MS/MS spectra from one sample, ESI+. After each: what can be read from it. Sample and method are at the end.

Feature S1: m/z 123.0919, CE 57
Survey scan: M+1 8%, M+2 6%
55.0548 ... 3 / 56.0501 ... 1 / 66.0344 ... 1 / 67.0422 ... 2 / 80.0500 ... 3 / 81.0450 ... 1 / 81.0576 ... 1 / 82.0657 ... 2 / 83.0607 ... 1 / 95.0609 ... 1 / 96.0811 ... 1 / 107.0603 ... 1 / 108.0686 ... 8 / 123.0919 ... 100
Composition C7H11N2+; not identified further. Likely class: Diazines. RT 1.4 min.
Peaks: 55.0548 C4H7+ (C3H4N2 lost); 56.0501 C3H6N+ (C4H5N lost); 66.0344 C4H4N+ (C3H7N lost); 80.0500 C5H6N+ (C2H5N lost); 81.0450 C4H5N2+ (C3H6 lost); 82.0657 C5H8N+ (C2H3N lost); 83.0607 C4H7N2+ (C3H4 lost); 95.0609 C5H7N2+ (C2H4 lost); 96.0811 C6H10N+ (HCN lost); 107.0603 C6H7N2+ (CH4 lost); 108.0686 C6H8N2+•; 123.0919 C7H11N2+ (precursor)

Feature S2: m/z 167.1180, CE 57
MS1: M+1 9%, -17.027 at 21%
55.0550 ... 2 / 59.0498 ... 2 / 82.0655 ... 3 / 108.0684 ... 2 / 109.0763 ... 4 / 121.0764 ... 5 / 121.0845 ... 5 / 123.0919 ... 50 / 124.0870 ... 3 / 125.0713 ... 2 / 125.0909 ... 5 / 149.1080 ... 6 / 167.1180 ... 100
Composition C9H15N2O+; not identified further. RT 1.5 min.
Peaks: 82.0655 C5H8N+ (C4H7NO lost); 109.0763 C6H9N2+ (C3H6O lost); 121.0764 C7H9N2+ (C2H6O lost); 123.0919 C7H11N2+ (C2H4O lost); 149.1080 C9H13N2+ (H2O lost); 167.1180 C9H15N2O+ (precursor)

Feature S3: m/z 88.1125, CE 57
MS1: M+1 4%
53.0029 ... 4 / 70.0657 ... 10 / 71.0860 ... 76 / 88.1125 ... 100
Composition C5H14N+; not identified further. Likely class: Organonitrogen compounds. RT 1.5 min.
Peaks: 71.0860 C5H11+ (NH3 lost); 88.1125 C5H14N+ (precursor)

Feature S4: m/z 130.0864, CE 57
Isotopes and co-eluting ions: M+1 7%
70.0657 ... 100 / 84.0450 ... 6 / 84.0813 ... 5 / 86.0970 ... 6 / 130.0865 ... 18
Composition C6H12NO2+; not identified further. RT 1.5 min.
Peaks: 70.0657 C4H8N+ (C2H4O2 lost); 84.0450 C4H6NO+ (C2H6O lost); 84.0813 C5H10N+ (CH2O2 lost); 86.0970 C5H12N+ (CO2 lost); 130.0865 C6H12NO2+ (precursor)
Candidates for C6H11NO2 [M+H]+, with the chance of each: O=C(O)CC1CCCN1 0.11; other 0.89

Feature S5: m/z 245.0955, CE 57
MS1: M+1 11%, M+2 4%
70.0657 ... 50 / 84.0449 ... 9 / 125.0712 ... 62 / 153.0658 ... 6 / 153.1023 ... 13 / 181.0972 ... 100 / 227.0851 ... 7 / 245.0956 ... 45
Likely formula C10H16N2O3S ([M+H]+, ion C10H17N2O3S+). RT 1.5 min.
Peaks: 70.0657 C4H8N+ (C6H9NO3S lost); 84.0449 C4H6NO+ (C6H11NO2S lost); 125.0712 C6H9N2O+ (C4H8O2S lost); 153.0658 C7H9N2O2+ (C3H8OS lost); 153.1023 C8H13N2O+ (C2H4O2S lost); 181.0972 C9H13N2O2+ (CH4OS lost); 227.0851 C10H15N2O2S+ (H2O lost); 245.0956 C10H17N2O3S+ (precursor)
Candidates for C10H16N2O3S [M+H]+, with the chance of each: Cyclo(L-Pro-OMet), C[S+]([O-])CCC1NC(=O)C2CCCN2C1=O 0.49; other 0.51

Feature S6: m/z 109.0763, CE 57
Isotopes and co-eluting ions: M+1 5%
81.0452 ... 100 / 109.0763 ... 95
Composition C6H9N2+; not identified further. RT 1.5 min.
Peaks: 81.0452 C4H5N2+ (C2H4 lost); 109.0763 C6H9N2+ (precursor)
Candidates for C6H9N2 [M]+, with the chance of each: 1-ethylpyrazin-1-ium, CC[n+]1ccncc1 0.11; other 0.89

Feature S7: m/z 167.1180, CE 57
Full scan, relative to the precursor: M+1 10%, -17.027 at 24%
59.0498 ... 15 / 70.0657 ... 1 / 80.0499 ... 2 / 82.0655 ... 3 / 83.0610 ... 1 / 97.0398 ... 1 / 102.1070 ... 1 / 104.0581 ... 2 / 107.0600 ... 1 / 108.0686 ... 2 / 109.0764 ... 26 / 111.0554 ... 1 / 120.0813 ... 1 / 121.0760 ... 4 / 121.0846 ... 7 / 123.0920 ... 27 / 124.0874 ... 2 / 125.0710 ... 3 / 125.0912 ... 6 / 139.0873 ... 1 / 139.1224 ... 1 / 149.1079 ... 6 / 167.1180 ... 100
Composition C9H15N2O+; not identified further. RT 1.4 min.
Peaks: 59.0498 C3H7O+ (C6H8N2 lost); 70.0657 C4H8N+ (C5H7NO lost); 80.0499 C5H6N+ (C4H9NO lost); 82.0655 C5H8N+ (C4H7NO lost); 109.0764 C6H9N2+ (C3H6O lost); 120.0813 C8H10N+ (CH5NO lost); 121.0760 C7H9N2+ (C2H6O lost); 123.0920 C7H11N2+ (C2H4O lost); 125.0710 C6H9N2O+ (C3H6 lost); 139.0873 C7H11N2O+ (C2H4 lost); 149.1079 C9H13N2+ (H2O lost); 167.1180 C9H15N2O+ (precursor)

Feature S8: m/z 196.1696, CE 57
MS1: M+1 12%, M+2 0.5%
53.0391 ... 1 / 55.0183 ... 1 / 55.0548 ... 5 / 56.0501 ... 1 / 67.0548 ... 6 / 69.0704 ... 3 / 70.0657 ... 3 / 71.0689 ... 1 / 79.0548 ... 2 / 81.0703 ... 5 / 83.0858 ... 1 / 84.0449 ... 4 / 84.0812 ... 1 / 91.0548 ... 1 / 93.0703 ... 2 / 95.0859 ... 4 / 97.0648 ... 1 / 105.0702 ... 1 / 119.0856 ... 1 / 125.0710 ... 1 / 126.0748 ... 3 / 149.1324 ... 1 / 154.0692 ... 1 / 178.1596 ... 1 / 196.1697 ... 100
Likely formula C12H21NO ([M+H]+, ion C12H22NO+). RT 1.5 min.
Peaks: 53.0391 C4H5+ (C8H17NO lost); 55.0183 C3H3O+ (C9H19N lost); 55.0548 C4H7+ (C8H15NO lost); 56.0501 C3H6N+ (C9H16O lost); 67.0548 C5H7+ (C7H15NO lost); 69.0704 C5H9+ (C7H13NO lost); 70.0657 C4H8N+ (C8H14O lost); 79.0548 C6H7+ (C6H15NO lost); 81.0703 C6H9+ (C6H13NO lost); 83.0858 C6H11+ (C6H11NO lost); 84.0449 C4H6NO+ (C8H16 lost); 84.0812 C5H10N+ (C7H12O lost); 91.0548 C7H7+ (C5H15NO lost); 93.0703 C7H9+ (C5H13NO lost); 95.0859 C7H11+ (C5H11NO lost); 97.0648 C6H9O+ (C6H13N lost); 105.0702 C8H9+ (C4H13NO lost); 119.0856 C9H11+ (C3H11NO lost); 149.1324 C11H17+ (CH5NO lost); 178.1596 C12H20N+ (H2O lost); 196.1697 C12H22NO+ (precursor)
Candidates for C12H21NO [M+H]+, with the chance of each: 5-[(E)-oct-1-enyl]pyrrolidin-2-one, CCCCCCC=CC1CCC(=O)N1 0.16; other 0.84

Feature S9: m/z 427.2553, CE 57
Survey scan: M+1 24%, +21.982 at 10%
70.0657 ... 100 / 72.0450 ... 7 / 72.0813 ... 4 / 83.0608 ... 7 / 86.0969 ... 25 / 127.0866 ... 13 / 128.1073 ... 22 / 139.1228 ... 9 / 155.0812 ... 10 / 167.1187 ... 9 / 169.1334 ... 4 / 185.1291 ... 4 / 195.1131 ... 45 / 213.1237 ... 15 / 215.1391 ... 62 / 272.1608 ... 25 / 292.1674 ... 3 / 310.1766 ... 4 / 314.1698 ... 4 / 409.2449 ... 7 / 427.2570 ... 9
Likely formula C20H34N4O6 ([M+H]+, ion C20H35N4O6+). RT 1.5 min.
Peaks: 70.0657 C4H8N+; 72.0450 C3H6NO+; 83.0608 C4H7N2+; 86.0969 C5H12N+; 127.0866 C6H11N2O+; 128.1073 C7H14NO+; 139.1228 C8H15N2+; 155.0812 C7H11N2O2+; 167.1187 C9H15N2O+; 185.1291 C9H17N2O2+; 195.1131 C10H15N2O2+; 213.1237 C10H17N2O3+; 215.1391 C10H19N2O3+; 272.1608 C12H22N3O4+ (C8H13NO2 lost); 310.1766 C15H24N3O4+ (C5H11NO2 lost); 409.2449 C20H33N4O5+ (H2O lost); 427.2570 C20H35N4O6+ (precursor)
Candidates for C20H34N4O6 [M+H]+, with the chance of each: CC(=O)NC(CC(C)C)C(=O)NCC(=O)N1CCCC1C(=O)NC(C(=O)O)C(C)C (in silico) 0.12; other 0.88

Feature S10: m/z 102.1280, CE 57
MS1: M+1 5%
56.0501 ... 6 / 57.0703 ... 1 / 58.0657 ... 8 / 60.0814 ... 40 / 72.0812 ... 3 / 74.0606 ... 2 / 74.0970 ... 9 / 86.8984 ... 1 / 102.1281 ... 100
Composition C6H16N+; not identified further. Likely class: Organonitrogen compounds. RT 1.4 min.
Peaks: 58.0657 C3H8N+ (C3H8 lost); 60.0814 C3H10N+ (C3H6 lost); 72.0812 C4H10N+ (C2H6 lost); 74.0970 C4H12N+ (C2H4 lost); 102.1281 C6H16N+ (precursor)

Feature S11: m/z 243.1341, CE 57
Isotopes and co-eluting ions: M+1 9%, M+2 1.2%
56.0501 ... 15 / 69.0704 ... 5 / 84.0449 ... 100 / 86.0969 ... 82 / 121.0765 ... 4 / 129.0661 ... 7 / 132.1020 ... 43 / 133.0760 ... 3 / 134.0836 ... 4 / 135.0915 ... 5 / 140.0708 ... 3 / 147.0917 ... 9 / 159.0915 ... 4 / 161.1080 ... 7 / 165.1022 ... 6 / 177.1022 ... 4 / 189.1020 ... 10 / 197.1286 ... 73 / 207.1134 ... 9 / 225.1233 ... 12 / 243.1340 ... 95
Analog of Pyroglutamylvaline (CC(C)C(NC(=O)C1CCC(=O)N1)C(=O)O); mass difference +14.0157, +CH2. So [M+H]+ of C11H18N2O4. The formula is firmer than the structure. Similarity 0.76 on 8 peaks. RT 1.5 min.
Peaks: 56.0501 C3H6N+ (C8H13NO4 lost); 69.0704 C5H9+ (C6H10N2O4 lost); 84.0449 C4H6NO+ (C7H13NO3 lost); 86.0969 C5H12N+ (C6H7NO4 lost); 129.0661 C5H9N2O2+ (C6H10O2 lost); 132.1020 C6H14NO2+ (C5H5NO2 lost); 197.1286 C10H17N2O2+ (CH2O2 lost); 225.1233 C11H17N2O3+ (H2O lost); 243.1340 C11H19N2O4+ (precursor)

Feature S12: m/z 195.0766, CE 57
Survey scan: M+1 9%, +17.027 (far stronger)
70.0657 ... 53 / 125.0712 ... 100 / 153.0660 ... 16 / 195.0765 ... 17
Composition C9H11N2O3+; not identified further. RT 1.4 min.
Peaks: 70.0657 C4H8N+ (C5H3NO3 lost); 125.0712 C6H9N2O+ (C3H2O2 lost); 153.0660 C7H9N2O2+ (C2H2O lost); 195.0765 C9H11N2O3+ (precursor)

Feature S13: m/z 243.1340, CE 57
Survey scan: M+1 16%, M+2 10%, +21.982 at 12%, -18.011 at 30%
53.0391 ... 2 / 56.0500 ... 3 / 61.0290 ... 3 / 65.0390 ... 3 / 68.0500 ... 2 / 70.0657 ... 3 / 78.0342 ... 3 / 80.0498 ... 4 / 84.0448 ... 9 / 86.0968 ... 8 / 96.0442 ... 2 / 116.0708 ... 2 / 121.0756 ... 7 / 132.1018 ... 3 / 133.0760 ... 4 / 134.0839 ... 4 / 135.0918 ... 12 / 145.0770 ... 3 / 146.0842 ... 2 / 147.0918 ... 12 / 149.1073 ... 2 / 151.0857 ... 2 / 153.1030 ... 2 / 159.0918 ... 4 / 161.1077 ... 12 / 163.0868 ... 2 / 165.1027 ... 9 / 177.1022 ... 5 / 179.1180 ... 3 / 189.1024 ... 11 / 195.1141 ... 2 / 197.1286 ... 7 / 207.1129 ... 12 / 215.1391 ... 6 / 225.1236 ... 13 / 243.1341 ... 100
Likely formula C11H18N2O4 ([M+H]+, ion C11H19N2O4+). Likely class: Diazines. RT 1.4 min.
Peaks: 53.0391 C4H5+ (C7H14N2O4 lost); 56.0500 C3H6N+ (C8H13NO4 lost); 61.0290 C2H5O2+ (C9H14N2O2 lost); 65.0390 C5H5+ (C6H14N2O4 lost); 68.0500 C4H6N+ (C7H13NO4 lost); 70.0657 C4H8N+ (C7H11NO4 lost); 78.0342 C5H4N+ (C6H15NO4 lost); 80.0498 C5H6N+ (C6H13NO4 lost); 84.0448 C4H6NO+ (C7H13NO3 lost); 86.0968 C5H12N+ (C6H7NO4 lost); 96.0442 C5H6NO+ (C6H13NO3 lost); 116.0708 C5H10NO2+ (C6H9NO2 lost); 121.0756 C7H9N2+ (C4H10O4 lost); 132.1018 C6H14NO2+ (C5H5NO2 lost); 133.0760 C8H9N2+ (C3H10O4 lost); 134.0839 C8H10N2+•; 135.0918 C8H11N2+ (C3H8O4 lost); 145.0770 C9H9N2+ (C2H10O4 lost); 146.0842 C9H10N2+•; 147.0918 C9H11N2+ (C2H8O4 lost); 149.1073 C9H13N2+ (C2H6O4 lost); 153.1030 C8H13N2O+ (C3H6O3 lost); 159.0918 C10H11N2+ (CH8O4 lost); 161.1077 C10H13N2+ (CH6O4 lost); 163.0868 C9H11N2O+ (C2H8O3 lost); 165.1027 C9H13N2O+ (C2H6O3 lost); 177.1022 C10H13N2O+ (CH6O3 lost); 179.1180 C10H15N2O+ (CH2O2 + H2O lost); 189.1024 C11H13N2O+ (3 H2O lost); 195.1141 C10H15N2O2+ (CH4O2 lost); 197.1286 C10H17N2O2+ (CH2O2 lost); 207.1129 C11H15N2O2+ (2 H2O lost); 215.1391 C10H19N2O3+ (CO lost); 225.1236 C11H17N2O3+ (H2O lost); 243.1341 C11H19N2O4+ (precursor)

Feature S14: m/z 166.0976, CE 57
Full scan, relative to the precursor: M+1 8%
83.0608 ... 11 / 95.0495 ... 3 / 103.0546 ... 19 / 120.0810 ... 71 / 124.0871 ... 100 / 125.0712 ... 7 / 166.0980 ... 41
Likely formula C8H11N3O ([M+H]+, ion C8H12N3O+). RT 1.5 min.
Peaks: 83.0608 C4H7N2+ (C4H5NO lost); 124.0871 C6H10N3+ (C2H2O lost); 125.0712 C6H9N2O+ (C2H3N lost); 166.0980 C8H12N3O+ (precursor)

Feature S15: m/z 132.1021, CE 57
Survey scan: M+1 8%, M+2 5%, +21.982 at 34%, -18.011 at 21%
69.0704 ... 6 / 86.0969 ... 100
Composition C6H14NO2+; not identified further. Likely class: Carboxylic acids and derivatives. RT 1.5 min.
Peaks: 69.0704 C5H9+ (CH5NO2 lost); 86.0969 C5H12N+ (CH2O2 lost)

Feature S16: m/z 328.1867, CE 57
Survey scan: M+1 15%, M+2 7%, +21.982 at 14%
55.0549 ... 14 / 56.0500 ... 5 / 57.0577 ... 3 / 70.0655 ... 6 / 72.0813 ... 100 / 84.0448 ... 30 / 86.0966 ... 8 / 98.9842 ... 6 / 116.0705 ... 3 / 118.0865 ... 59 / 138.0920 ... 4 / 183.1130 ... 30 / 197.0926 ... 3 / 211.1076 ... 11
Likely formula C15H25N3O5 ([M+H]+, ion C15H26N3O5+). RT 1.5 min.
Peaks: 55.0549 C4H7+; 56.0500 C3H6N+; 70.0655 C4H8N+; 72.0813 C4H10N+; 84.0448 C4H6NO+; 86.0966 C5H12N+; 118.0865 C5H12NO2+; 138.0920 C8H12NO+ (C7H14N2O4 lost); 183.1130 C9H15N2O2+ (C6H11NO3 lost); 211.1076 C10H15N2O3+ (C5H11NO2 lost)
Candidates, with the chance of each: CC(C)C(NC(=O)C(NC(=O)C1CCC(=O)N1)C(C)C)C(=O)O as [M+H]+ (in silico) 0.19; Glu-Val-Val, CC(C)C(NC(=O)C(NC(=O)C(N)CCC(=O)O)C(C)C)C(=O)O as [M+H-H2O]+ 0.11; other 0.70

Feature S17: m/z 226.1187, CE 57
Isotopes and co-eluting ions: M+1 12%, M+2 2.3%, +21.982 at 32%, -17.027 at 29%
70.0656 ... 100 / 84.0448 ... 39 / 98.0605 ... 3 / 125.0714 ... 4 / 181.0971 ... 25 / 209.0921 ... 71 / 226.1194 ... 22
Likely formula C10H15N3O3 ([M+H]+, ion C10H16N3O3+). Likely class: Carboxylic acids and derivatives. RT 1.5 min.
Peaks: 70.0656 C4H8N+ (C6H8N2O3 lost); 84.0448 C4H6NO+ (C6H10N2O2 lost); 125.0714 C6H9N2O+ (C4H7NO2 lost); 181.0971 C9H13N2O2+ (CH3NO lost); 209.0921 C10H13N2O3+ (NH3 lost); 226.1194 C10H16N3O3+ (precursor)
Candidates for C10H15N3O3 [M+H]+, with the chance of each: NC(=O)CCC1NC(=O)C2CCCN2C1=O (in silico) 0.20; NC(=O)C1CCC(=O)N2CCCC2C(=O)N1 0.04; NC(=O)C1CCCN1C(=O)C1CCC(=O)N1 0.03; other 0.73

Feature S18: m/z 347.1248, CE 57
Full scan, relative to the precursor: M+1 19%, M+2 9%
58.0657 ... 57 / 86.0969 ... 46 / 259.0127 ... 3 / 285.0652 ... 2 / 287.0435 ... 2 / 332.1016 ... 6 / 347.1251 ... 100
C18H23N2OS2+ fits the precursor and fragments; [M+H]+ of C18H22N2OS2. Structure not assigned. RT 1.4 min.
Peaks: 58.0657 C3H8N+; 86.0969 C5H12N+; 347.1251 C18H23N2OS2+ (precursor)

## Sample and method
Acquired on: Thermo Q Exactive HF hybrid Orbitrap
Dose: 20 µM
Run type: medium control
Treatment: Chlorpromazinehydrochloride
Medium: Brain Heart Infusion
Material: bacterial growth medium
Sample metadata: sample source: bacterial growth media
Data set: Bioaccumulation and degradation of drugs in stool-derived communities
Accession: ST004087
